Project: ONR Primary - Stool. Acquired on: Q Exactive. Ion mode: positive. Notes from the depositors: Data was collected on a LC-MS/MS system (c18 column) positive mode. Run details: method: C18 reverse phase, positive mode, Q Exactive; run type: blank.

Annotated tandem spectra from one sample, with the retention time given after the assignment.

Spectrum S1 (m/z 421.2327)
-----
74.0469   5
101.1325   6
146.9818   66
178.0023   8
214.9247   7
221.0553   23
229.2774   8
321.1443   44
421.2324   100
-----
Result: Likely formula C18H39O7P ([M+Na]+, ion C18H39NaO7P+). Likely class: Organic phosphoric acids and derivatives. (p = 0.97). tR 6.54 min.
Annotated peaks: 421.2324 = C18H39NaO7P+ (precursor); 321.1443 = C12H27NaO6P+; 221.0553 = C6H15NaO5P+; 146.9818 = C2H5NaO4P+; 101.1325 = C7H17+
Ranked candidates for C18H39O7P [M+Na]+: 17% Tri(butoxyethyl)phosphate, CCCCOCCOP(=O)(OCCOCCCC)OCCOCCCC; 83% not listed

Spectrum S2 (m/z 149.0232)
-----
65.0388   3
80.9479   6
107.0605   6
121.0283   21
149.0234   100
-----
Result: Ion formula C8H5O3+; adduct and structure open. (p = 0.99). tR 9.06 min.
Annotated peaks: 149.0234 = C8H5O3+ (precursor); 121.0283 = C7H5O2+ (loss of CO); 65.0388 = C5H5+ (loss of C3O3)

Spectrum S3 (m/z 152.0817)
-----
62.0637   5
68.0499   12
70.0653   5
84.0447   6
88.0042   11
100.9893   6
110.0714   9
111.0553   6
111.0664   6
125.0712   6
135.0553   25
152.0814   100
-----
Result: Likely formula C7H9N3O ([M+H]+, ion C7H10N3O+). (p = 0.95). tR 11.71 min.
Annotated peaks: 152.0814 = C7H10N3O+ (precursor); 135.0553 = C7H7N2O+ (loss of NH3); 125.0712 = C6H9N2O+ (loss of HCN); 111.0553 = C5H7N2O+ (loss of C2H3N); 110.0714 = C5H8N3+ (loss of C2H2O); 84.0447 = C4H6NO+ (loss of C3H4N2); 70.0653 = C4H8N+ (loss of C3H2N2O); 68.0499 = C4H6N+ (loss of C3H4N2O)
Ranked candidates for C7H9N3O [M+H]+: 7% 2,4-dimethylpyrimidine-5-carboxamide, Cc1ncc(C(N)=O)c(C)n1; 5% 2-methyl-7H-[1,2]oxazolo[2,3-a]pyrimidin-6-amine, CC1=CC2=NC=C(N)CN2O1; 88% not listed

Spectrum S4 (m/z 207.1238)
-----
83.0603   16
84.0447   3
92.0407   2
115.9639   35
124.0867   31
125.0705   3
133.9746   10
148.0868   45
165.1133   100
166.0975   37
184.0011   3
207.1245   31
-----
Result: Ion formula C10H15N4O+; adduct and structure open. (p = 0.95). tR 11.72 min.
Annotated peaks: 207.1245 = C10H15N4O+ (precursor); 166.0975 = C8H12N3O+ (loss of C2H3N); 165.1133 = C8H13N4+ (loss of C2H2O); 148.0868 = C8H10N3+ (loss of C2H5NO); 124.0867 = C6H10N3+ (loss of C4H5NO); 83.0603 = C4H7N2+

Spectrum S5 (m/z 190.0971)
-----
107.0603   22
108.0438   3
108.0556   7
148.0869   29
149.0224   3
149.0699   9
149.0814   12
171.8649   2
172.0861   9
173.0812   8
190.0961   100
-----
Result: Ion formula C10H12N3O+; adduct and structure open. (p = 1.00). tR 11.75 min.
Annotated peaks: 190.0961 = C10H12N3O+ (precursor); 172.0861 = C10H10N3+ (loss of H2O); 148.0869 = C8H10N3+ (loss of C2H2O); 108.0556 = C5H6N3+ (loss of C5H6O); 108.0438 = C6H6NO+ (loss of C4H6N2); 107.0603 = C6H7N2+ (loss of C4H5NO)

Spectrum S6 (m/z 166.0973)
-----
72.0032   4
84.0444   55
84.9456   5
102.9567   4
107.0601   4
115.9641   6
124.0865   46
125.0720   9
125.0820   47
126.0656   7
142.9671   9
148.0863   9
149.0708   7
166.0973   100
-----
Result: Ion formula C8H12N3O+; adduct and structure open. (p = 1.00). tR 11.70 min.
Annotated peaks: 166.0973 = C8H12N3O+ (precursor); 149.0708 = C8H9N2O+ (loss of NH3); 148.0863 = C8H10N3+ (loss of H2O); 126.0656 = C5H8N3O+ (loss of C3H4); 124.0865 = C6H10N3+ (loss of C2H2O); 107.0601 = C6H7N2+ (loss of C2H5NO); 84.0444 = C4H6NO+ (loss of C4H6N2)

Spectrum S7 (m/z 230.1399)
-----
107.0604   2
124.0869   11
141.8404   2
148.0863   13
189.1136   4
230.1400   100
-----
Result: Ion formula C12H16N5+; adduct and structure open. (p = 0.91). tR 8.50 min.
Annotated peaks: 230.1400 = C12H16N5+ (precursor); 189.1136 = C10H13N4+ (loss of C2H3N); 148.0863 = C8H10N3+ (loss of C4H6N2); 124.0869 = C6H10N3+; 107.0604 = C6H7N2+
